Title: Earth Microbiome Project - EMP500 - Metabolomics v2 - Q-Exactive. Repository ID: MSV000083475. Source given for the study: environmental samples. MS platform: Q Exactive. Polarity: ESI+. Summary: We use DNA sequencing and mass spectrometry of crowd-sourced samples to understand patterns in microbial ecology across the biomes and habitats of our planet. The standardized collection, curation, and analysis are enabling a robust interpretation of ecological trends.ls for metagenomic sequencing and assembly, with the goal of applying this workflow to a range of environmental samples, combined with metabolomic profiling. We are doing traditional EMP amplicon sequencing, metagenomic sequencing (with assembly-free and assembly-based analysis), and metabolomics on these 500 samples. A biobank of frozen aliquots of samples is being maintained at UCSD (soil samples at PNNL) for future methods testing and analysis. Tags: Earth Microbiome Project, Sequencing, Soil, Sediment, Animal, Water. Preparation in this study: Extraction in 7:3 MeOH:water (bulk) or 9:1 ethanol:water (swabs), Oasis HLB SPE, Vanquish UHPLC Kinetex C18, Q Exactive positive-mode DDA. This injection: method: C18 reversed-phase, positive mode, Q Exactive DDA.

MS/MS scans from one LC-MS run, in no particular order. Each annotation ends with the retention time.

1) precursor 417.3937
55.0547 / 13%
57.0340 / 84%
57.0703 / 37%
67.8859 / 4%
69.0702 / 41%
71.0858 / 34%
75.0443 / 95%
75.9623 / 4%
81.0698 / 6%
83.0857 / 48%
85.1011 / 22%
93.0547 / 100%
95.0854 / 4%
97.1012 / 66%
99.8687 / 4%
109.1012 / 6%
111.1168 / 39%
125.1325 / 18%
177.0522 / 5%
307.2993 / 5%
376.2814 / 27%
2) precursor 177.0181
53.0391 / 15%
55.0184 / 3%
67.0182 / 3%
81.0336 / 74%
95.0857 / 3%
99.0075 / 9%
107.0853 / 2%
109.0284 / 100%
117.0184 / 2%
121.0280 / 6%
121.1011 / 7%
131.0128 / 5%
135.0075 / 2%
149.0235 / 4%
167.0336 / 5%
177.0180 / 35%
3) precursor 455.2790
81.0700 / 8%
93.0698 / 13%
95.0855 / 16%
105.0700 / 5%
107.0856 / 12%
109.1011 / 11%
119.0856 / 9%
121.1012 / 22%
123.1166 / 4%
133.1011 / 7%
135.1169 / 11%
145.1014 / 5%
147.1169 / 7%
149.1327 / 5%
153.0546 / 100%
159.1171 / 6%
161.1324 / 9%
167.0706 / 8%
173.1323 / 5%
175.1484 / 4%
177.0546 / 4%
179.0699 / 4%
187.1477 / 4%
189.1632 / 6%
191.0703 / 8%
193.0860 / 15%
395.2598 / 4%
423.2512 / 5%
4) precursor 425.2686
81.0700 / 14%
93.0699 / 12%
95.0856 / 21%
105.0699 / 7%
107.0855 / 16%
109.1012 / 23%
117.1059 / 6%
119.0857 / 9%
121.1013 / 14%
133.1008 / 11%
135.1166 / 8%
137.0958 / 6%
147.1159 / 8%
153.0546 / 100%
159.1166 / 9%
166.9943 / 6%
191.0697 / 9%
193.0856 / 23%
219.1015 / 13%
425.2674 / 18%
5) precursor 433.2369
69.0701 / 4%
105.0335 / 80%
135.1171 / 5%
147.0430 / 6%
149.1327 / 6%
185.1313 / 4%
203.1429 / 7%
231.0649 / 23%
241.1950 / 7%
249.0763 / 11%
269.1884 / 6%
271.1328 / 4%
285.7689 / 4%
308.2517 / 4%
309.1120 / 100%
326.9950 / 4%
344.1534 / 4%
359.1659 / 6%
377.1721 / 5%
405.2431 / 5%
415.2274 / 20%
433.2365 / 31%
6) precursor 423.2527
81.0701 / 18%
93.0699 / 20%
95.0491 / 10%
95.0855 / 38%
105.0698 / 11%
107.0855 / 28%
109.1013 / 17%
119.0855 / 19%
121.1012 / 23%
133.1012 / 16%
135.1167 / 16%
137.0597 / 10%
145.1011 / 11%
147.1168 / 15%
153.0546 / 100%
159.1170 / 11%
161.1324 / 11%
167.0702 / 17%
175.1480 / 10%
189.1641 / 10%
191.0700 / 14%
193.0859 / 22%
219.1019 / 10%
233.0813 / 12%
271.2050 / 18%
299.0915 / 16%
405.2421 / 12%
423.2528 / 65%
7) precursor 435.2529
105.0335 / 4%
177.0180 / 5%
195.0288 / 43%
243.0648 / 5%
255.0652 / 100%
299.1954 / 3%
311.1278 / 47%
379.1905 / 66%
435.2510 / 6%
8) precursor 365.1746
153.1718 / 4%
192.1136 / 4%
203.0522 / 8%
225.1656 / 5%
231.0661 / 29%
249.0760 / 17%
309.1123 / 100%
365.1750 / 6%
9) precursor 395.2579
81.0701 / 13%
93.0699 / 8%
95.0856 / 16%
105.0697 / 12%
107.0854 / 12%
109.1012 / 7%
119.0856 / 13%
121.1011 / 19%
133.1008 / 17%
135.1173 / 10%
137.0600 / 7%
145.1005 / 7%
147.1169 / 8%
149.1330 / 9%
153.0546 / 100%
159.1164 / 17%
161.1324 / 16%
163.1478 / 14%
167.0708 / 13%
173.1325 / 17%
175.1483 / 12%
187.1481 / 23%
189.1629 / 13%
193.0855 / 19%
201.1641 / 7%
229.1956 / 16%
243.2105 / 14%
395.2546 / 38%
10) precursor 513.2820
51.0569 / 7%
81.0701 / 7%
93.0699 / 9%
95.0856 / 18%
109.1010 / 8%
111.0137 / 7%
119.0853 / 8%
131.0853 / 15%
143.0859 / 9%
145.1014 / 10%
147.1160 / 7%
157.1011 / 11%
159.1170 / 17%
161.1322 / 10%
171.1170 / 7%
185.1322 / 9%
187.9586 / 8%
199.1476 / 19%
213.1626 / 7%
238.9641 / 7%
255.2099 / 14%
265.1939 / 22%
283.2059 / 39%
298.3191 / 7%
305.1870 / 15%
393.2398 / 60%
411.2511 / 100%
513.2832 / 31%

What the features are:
1 (417.3937): Ion C25H53O4+, likely [M+H]+ of C25H52O4; structure open. Estimated probability 0.97. Elutes at 8.2 min.
Assigned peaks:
  125.1325 = C9H17+
  111.1168 = C8H15+
  109.1012 = C8H13+
  97.1012 = C7H13+
  95.0854 = C7H11+
  93.0547 = C3H9O3+
  85.1011 = C6H13+
  83.0857 = C6H11+
  81.0698 = C6H9+
  75.0443 = C3H7O2+
  71.0858 = C5H11+
  69.0702 = C5H9+
  57.0703 = C4H9+
  57.0340 = C3H5O+
  55.0547 = C4H7+
Possible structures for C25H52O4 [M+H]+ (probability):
  3-[(2R)-2-hydroxydocosoxy]propane-1,2-diol, CCCCCCCCCCCCCCCCCCCCC(O)COCC(O)CO, p=0.20
  none of these, p=0.80
2 (177.0181): Composition C9H5O4+; not identified further. Estimated probability 0.99. Elutes at 8.0 min.
Assigned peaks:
  177.0180 = precursor
  121.0280 = C7H5O2+ (loss of C2O2)
3 (455.2790): Composition C28H39O5+; not identified further. Estimated probability 0.97. Elutes at 8.0 min.
Assigned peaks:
  193.0860 = C11H13O3+
  191.0703 = C11H11O3+
  189.1632 = C14H21+
  187.1477 = C14H19+
  179.0699 = C10H11O3+
  175.1484 = C13H19+
  173.1323 = C13H17+
  167.0706 = C9H11O3+
  161.1324 = C12H17+
  159.1171 = C12H15+
  153.0546 = C8H9O3+
  149.1327 = C11H17+
  147.1169 = C11H15+
  145.1014 = C11H13+
  135.1169 = C10H15+
  133.1011 = C10H13+
  123.1166 = C9H15+
  121.1012 = C9H13+
  119.0856 = C9H11+
  109.1011 = C8H13+
  107.0856 = C8H11+
  105.0700 = C8H9+
  95.0855 = C7H11+
  93.0698 = C7H9+
  81.0700 = C6H9+
4 (425.2686): Composition C27H37O4+; not identified further. Likely class: Prenol lipids. Estimated probability 0.99. Elutes at 7.6 min.
Assigned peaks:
  425.2674 = precursor
  219.1015 = C13H15O3+
  193.0856 = C11H13O3+
  191.0697 = C11H11O3+
  159.1166 = C12H15+
  153.0546 = C8H9O3+
  147.1159 = C11H15+
  137.0958 = C9H13O+
  135.1166 = C10H15+
  133.1008 = C10H13+
  121.1013 = C9H13+
  119.0857 = C9H11+
  109.1012 = C8H13+
  107.0855 = C8H11+
  105.0699 = C8H9+
  95.0856 = C7H11+
  93.0699 = C7H9+
  81.0700 = C6H9+
5 (433.2369): Composition C28H33O4+; not identified further. Estimated probability 0.99. Elutes at 7.7 min.
Assigned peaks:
  433.2365 = precursor
  415.2274 = C28H31O3+ (loss of H2O)
  405.2431 = C27H33O3+ (loss of CO)
  309.1120 = C19H17O4+
  241.1950 = C18H25+
  231.0649 = C13H11O4+
  203.1429 = C14H19O+
  149.1327 = C11H17+
  135.1171 = C10H15+
  105.0335 = C7H5O+
  69.0701 = C5H9+
6 (423.2527): Tentative composition C27H35O4+. Elutes at 8.0 min.
Assigned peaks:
  423.2528 = precursor
  405.2421 = C27H33O3+ (loss of H2O)
  271.2050 = C19H27O+
  233.0813 = C13H13O4+
  219.1019 = C13H15O3+
  193.0859 = C11H13O3+
  191.0700 = C11H11O3+
  189.1641 = C14H21+
  175.1480 = C13H19+
  167.0702 = C9H11O3+
  161.1324 = C12H17+
  159.1170 = C12H15+
  153.0546 = C8H9O3+
  147.1168 = C11H15+
  145.1011 = C11H13+
  137.0597 = C8H9O2+
  135.1167 = C10H15+
  133.1012 = C10H13+
  121.1012 = C9H13+
  119.0855 = C9H11+
  109.1013 = C8H13+
  107.0855 = C8H11+
  105.0698 = C8H9+
  95.0855 = C7H11+
  95.0491 = C6H7O+
  93.0699 = C7H9+
  81.0701 = C6H9+
7 (435.2529): Tentative composition C28H35O4+. Likely class: Benzene and substituted derivatives. Elutes at 7.7 min.
Assigned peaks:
  435.2510 = precursor
  379.1905 = C24H27O4+ (loss of C4H8)
  311.1278 = C19H19O4+
  255.0652 = C15H11O4+
  243.0648 = C14H11O4+
  177.0180 = C9H5O4+
8 (365.1746): Ion C23H25O4+, likely [M+H]+ of C23H24O4; structure open. Likely class: Benzene and substituted derivatives. Estimated probability 0.92. Elutes at 8.4 min.
Assigned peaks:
  365.1750 = precursor
  309.1123 = C19H17O4+ (loss of C4H8)
  231.0661 = C13H11O4+
9 (395.2579): Composition C26H35O3+; not identified further. Estimated probability 0.99. Elutes at 8.0 min.
Assigned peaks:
  395.2546 = precursor
  243.2105 = C18H27+
  229.1956 = C17H25+
  201.1641 = C15H21+
  193.0855 = C11H13O3+
  189.1629 = C14H21+
  187.1481 = C14H19+
  175.1483 = C13H19+
  173.1325 = C13H17+
  167.0708 = C9H11O3+
  163.1478 = C12H19+
  161.1324 = C12H17+
  159.1164 = C12H15+
  153.0546 = C8H9O3+
  149.1330 = C11H17+
  147.1169 = C11H15+
  145.1005 = C11H13+
  137.0600 = C8H9O2+
  135.1173 = C10H15+
  133.1008 = C10H13+
  121.1011 = C9H13+
  119.0856 = C9H11+
  109.1012 = C8H13+
  107.0854 = C8H11+
  105.0697 = C8H9+
  95.0856 = C7H11+
  93.0699 = C7H9+
  81.0701 = C6H9+
10 (513.2820): Ion C28H42NaO7+, likely [M+Na]+ of C28H42O7; structure open. Elutes at 7.8 min.
Assigned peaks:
  513.2832 = precursor
  411.2511 = C24H36NaO4+
  393.2398 = C24H34NaO3+
  305.1870 = C20H26NaO+
  283.2059 = C20H27O+
  255.2099 = C19H27+
  199.1476 = C15H19+
  185.1322 = C14H17+
  171.1170 = C13H15+
  161.1322 = C12H17+
  159.1170 = C12H15+
  157.1011 = C12H13+
  147.1160 = C11H15+
  145.1014 = C11H13+
  143.0859 = C11H11+
  131.0853 = C10H11+
  119.0853 = C9H11+
  109.1010 = C8H13+
  95.0856 = C7H11+
  93.0699 = C7H9+
  81.0701 = C6H9+
Possible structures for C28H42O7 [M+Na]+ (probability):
  C=CC(=C)CCC1(C)C(C)CCC23C(OC(C)=O)OC(OC(C)=O)C2CC(OC(=O)C(C)C)CC13, p=0.19
  none of these, p=0.81
